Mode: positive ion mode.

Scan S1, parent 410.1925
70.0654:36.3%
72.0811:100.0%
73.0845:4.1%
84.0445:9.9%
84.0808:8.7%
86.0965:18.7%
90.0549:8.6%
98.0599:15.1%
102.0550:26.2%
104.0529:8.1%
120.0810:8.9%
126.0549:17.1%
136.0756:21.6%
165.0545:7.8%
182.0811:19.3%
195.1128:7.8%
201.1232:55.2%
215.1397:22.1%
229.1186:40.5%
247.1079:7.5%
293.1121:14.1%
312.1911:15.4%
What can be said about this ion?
Ion C19H28N3O7+, likely [M+H]+ of C19H27N3O7; structure open. Confidence 0.96. Retention 1.4 min.
Peak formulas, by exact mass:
  312.1911 C15H26N3O4+
  293.1121 C14H17N2O5+
  247.1079 C13H15N2O3+
  229.1186 C10H17N2O4+
  215.1397 C10H19N2O3+
  201.1232 C9H17N2O3+
  195.1128 C10H15N2O2+
  182.0811 C9H12NO3+
  165.0545 C9H9O3+
  136.0756 C8H10NO+
  126.0549 C6H8NO2+
  120.0810 C8H10N+
  102.0550 C4H8NO2+
  98.0599 C5H8NO+
  90.0549 C3H8NO2+
  86.0965 C5H12N+
  84.0808 C5H10N+
  84.0445 C4H6NO+
  72.0811 C4H10N+
  70.0654 C4H8N+
Ranked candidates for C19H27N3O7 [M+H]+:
  Val-Glu-Tyr, CC(C)C(N)C(=O)NC(CCC(=O)O)C(=O)NC(Cc1ccc(O)cc1)C(=O)O: 0.48
  Glu-Val-Tyr, CC(C)C(NC(=O)C(N)CCC(=O)O)C(=O)NC(Cc1ccc(O)cc1)C(=O)O: 0.08
  other: 0.44

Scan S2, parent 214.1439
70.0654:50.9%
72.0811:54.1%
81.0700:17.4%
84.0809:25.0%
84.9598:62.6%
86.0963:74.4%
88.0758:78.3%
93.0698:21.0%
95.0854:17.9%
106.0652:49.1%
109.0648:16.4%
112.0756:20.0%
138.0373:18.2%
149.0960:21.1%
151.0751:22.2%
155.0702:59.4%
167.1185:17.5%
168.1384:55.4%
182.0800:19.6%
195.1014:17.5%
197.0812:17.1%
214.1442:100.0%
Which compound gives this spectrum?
Ion C11H20NO3+, likely [M+H]+ of C11H19NO3; structure open. Confidence 0.94. Retention 1.4 min.
Peak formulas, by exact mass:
  214.1442 C11H20NO3+ precursor
  168.1384 C10H18NO+
  155.0702 C8H11O3+
  151.0751 C9H11O2+
  149.0960 C10H13O+
  112.0756 C6H10NO+
  109.0648 C7H9O+
  106.0652 C7H8N+
  95.0854 C7H11+
  93.0698 C7H9+
  88.0758 C4H10NO+
  86.0963 C5H12N+
  84.0809 C5H10N+
  81.0700 C6H9+
  72.0811 C4H10N+
  70.0654 C4H8N+

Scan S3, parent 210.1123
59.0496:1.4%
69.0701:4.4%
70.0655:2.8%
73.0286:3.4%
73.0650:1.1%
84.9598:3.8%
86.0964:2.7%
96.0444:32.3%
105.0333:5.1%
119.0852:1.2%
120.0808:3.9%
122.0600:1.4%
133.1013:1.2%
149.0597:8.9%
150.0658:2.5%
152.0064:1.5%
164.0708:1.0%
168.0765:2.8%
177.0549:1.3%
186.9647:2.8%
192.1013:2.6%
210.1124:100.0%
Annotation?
Ion formula C11H16NO3+; adduct and structure open. Confidence 0.99. Retention 1.5 min.
Peak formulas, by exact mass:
  210.1124 C11H16NO3+ precursor
  192.1013 C11H14NO2+
  149.0597 C9H9O2+
  122.0600 C7H8NO+
  120.0808 C8H10N+
  105.0333 C7H5O+
  96.0444 C5H6NO+
  86.0964 C5H12N+
  73.0286 C3H5O2+
  70.0655 C4H8N+
  69.0701 C5H9+
  59.0496 C3H7O+

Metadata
Species: Mus musculus
Instrument: Q Exactive
Method: C18 UHPLC, Q Exactive, positive mode
Strain: C57BL/6N
Material: feces
Project: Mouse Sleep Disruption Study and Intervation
Keywords: Sleep Disruption
